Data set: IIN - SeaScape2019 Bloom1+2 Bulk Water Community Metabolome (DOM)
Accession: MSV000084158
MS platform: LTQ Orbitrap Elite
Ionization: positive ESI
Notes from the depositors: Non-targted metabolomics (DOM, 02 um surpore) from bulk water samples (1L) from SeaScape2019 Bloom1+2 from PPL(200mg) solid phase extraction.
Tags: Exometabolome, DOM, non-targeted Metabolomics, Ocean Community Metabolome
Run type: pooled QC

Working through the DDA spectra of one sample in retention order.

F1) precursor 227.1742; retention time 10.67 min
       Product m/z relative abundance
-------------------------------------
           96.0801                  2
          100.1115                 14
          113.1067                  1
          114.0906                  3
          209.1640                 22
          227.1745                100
The ion is C12H23N2O2+.
Peak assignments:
- m/z 96.0801 C6H10N+
- m/z 100.1115 C6H14N+
- m/z 114.0906 C6H12NO+
- m/z 209.1640 C12H21N2O+ (loss of H2O)
- m/z 227.1745 precursor

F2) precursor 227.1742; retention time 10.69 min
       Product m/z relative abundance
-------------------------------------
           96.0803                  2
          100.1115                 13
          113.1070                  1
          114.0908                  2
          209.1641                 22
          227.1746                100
C12H23N2O2+; most likely C12H22N2O2 as [M+H]+. No structure assigned.
Possible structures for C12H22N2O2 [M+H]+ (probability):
- 41% 1,8-diazacyclotetradeca-7,14-diene-7,14-diol, OC1=NCCCCCC(O)=NCCCCC1
- 11% 1,8-diazacyclotetradecane-2,7-dione, O=C1CCCCC(=O)NCCCCCCN1
- 6% 6-(3,4,5,6-tetrahydro-2H-azepin-7-ylamino)hexanoic acid, O=C(O)CCCCCNC1=NCCCCC1
- 42% not listed
Peak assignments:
- m/z 96.0803 C6H10N+
- m/z 100.1115 C6H14N+
- m/z 114.0908 C6H12NO+
- m/z 209.1641 C12H21N2O+ (loss of H2O)
- m/z 227.1746 precursor

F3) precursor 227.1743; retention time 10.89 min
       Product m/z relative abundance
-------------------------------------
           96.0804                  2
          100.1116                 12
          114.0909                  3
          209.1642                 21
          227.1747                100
C12H23N2O2+; most likely C12H22N2O2 as [M+H]+. No structure assigned.
Possible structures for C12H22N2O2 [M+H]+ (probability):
- 41% 1,8-diazacyclotetradeca-7,14-diene-7,14-diol, OC1=NCCCCCC(O)=NCCCCC1
- 11% 1,8-diazacyclotetradecane-2,7-dione, O=C1CCCCC(=O)NCCCCCCN1
- 6% 6-(3,4,5,6-tetrahydro-2H-azepin-7-ylamino)hexanoic acid, O=C(O)CCCCCNC1=NCCCCC1
- 42% not listed
Peak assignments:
- m/z 96.0804 C6H10N+
- m/z 100.1116 C6H14N+
- m/z 114.0909 C6H12NO+
- m/z 209.1642 C12H21N2O+ (loss of H2O)
- m/z 227.1747 precursor

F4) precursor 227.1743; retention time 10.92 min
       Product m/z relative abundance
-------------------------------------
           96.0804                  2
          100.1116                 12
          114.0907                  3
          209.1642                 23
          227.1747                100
C12H23N2O2+; most likely C12H22N2O2 as [M+H]+. No structure assigned.
Possible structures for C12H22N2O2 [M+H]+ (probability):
- 41% 1,8-diazacyclotetradeca-7,14-diene-7,14-diol, OC1=NCCCCCC(O)=NCCCCC1
- 11% 1,8-diazacyclotetradecane-2,7-dione, O=C1CCCCC(=O)NCCCCCCN1
- 6% 6-(3,4,5,6-tetrahydro-2H-azepin-7-ylamino)hexanoic acid, O=C(O)CCCCCNC1=NCCCCC1
- 42% not listed
Peak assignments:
- m/z 96.0804 C6H10N+
- m/z 100.1116 C6H14N+
- m/z 114.0907 C6H12NO+
- m/z 209.1642 C12H21N2O+ (loss of H2O)
- m/z 227.1747 precursor

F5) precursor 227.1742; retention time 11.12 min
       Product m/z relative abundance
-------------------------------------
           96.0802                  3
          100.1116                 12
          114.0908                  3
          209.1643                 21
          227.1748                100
C12H23N2O2+; most likely C12H22N2O2 as [M+H]+. No structure assigned.
Possible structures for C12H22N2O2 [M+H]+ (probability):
- 41% 1,8-diazacyclotetradeca-7,14-diene-7,14-diol, OC1=NCCCCCC(O)=NCCCCC1
- 11% 1,8-diazacyclotetradecane-2,7-dione, O=C1CCCCC(=O)NCCCCCCN1
- 6% 6-(3,4,5,6-tetrahydro-2H-azepin-7-ylamino)hexanoic acid, O=C(O)CCCCCNC1=NCCCCC1
- 42% not listed
Peak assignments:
- m/z 96.0802 C6H10N+
- m/z 100.1116 C6H14N+
- m/z 114.0908 C6H12NO+
- m/z 209.1643 C12H21N2O+ (loss of H2O)
- m/z 227.1748 precursor

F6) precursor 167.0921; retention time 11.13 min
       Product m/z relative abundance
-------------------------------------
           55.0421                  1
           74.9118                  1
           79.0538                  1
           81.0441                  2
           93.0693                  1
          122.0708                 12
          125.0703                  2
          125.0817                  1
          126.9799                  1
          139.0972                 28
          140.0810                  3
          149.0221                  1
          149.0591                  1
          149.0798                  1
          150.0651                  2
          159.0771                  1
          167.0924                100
The ion is C7H11N4O+.
Peak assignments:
- m/z 81.0441 C4H5N2+ (loss of C3H6N2O)
- m/z 122.0708 C6H8N3+ (loss of CH3NO)
- m/z 125.0703 C6H9N2O+ (loss of CH2N2)
- m/z 139.0972 C6H11N4+ (loss of CO)
- m/z 140.0810 C6H10N3O+ (loss of HCN)
- m/z 150.0651 C7H8N3O+ (loss of NH3)
- m/z 167.0924 precursor

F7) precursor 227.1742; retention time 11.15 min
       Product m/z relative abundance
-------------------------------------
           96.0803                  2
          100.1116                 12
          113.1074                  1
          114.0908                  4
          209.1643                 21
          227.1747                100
The ion is C12H23N2O2+.
Peak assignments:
- m/z 96.0803 C6H10N+
- m/z 100.1116 C6H14N+
- m/z 114.0908 C6H12NO+
- m/z 209.1643 C12H21N2O+ (loss of H2O)
- m/z 227.1747 precursor

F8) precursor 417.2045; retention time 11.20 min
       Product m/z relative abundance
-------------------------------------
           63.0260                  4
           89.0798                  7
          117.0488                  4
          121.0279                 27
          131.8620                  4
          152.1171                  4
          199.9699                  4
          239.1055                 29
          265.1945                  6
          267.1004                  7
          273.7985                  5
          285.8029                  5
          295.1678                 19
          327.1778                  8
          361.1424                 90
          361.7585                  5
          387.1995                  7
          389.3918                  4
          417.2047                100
The ion is C27H29O4+.
Peak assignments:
- m/z 121.0279 C7H5O2+
- m/z 239.1055 C16H15O2+
- m/z 265.1945 C20H25+
- m/z 267.1004 C17H15O3+
- m/z 295.1678 C20H23O2+
- m/z 361.1424 C23H21O4+ (loss of C4H8)
- m/z 417.2047 precursor

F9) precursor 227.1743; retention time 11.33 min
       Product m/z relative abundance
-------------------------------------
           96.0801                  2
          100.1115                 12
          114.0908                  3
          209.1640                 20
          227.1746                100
C12H23N2O2+; most likely C12H22N2O2 as [M+H]+. No structure assigned.
Possible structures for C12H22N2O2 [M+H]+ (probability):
- 41% 1,8-diazacyclotetradeca-7,14-diene-7,14-diol, OC1=NCCCCCC(O)=NCCCCC1
- 11% 1,8-diazacyclotetradecane-2,7-dione, O=C1CCCCC(=O)NCCCCCCN1
- 6% 6-(3,4,5,6-tetrahydro-2H-azepin-7-ylamino)hexanoic acid, O=C(O)CCCCCNC1=NCCCCC1
- 42% not listed
Peak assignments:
- m/z 96.0801 C6H10N+
- m/z 100.1115 C6H14N+
- m/z 114.0908 C6H12NO+
- m/z 209.1640 C12H21N2O+ (loss of H2O)
- m/z 227.1746 precursor

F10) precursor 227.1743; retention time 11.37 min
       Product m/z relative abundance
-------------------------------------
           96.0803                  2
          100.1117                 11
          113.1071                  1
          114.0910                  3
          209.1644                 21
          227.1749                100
The ion is C12H23N2O2+.
Peak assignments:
- m/z 96.0803 C6H10N+
- m/z 100.1117 C6H14N+
- m/z 114.0910 C6H12NO+
- m/z 209.1644 C12H21N2O+ (loss of H2O)
- m/z 227.1749 precursor

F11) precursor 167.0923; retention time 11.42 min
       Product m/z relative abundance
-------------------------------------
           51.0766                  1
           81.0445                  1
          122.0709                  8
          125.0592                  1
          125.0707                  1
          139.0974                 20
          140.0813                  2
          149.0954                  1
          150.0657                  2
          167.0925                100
The ion is C7H11N4O+. Likely class: Diazines.
Peak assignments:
- m/z 81.0445 C4H5N2+ (loss of C3H6N2O)
- m/z 122.0709 C6H8N3+ (loss of CH3NO)
- m/z 125.0707 C6H9N2O+ (loss of CH2N2)
- m/z 139.0974 C6H11N4+ (loss of CO)
- m/z 140.0813 C6H10N3O+ (loss of HCN)
- m/z 150.0657 C7H8N3O+ (loss of NH3)
- m/z 167.0925 precursor

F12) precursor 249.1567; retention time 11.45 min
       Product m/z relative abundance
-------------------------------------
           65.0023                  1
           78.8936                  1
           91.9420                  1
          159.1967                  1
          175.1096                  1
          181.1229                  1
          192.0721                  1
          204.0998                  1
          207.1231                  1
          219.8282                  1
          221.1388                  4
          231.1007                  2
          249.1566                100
No confident match or formula.
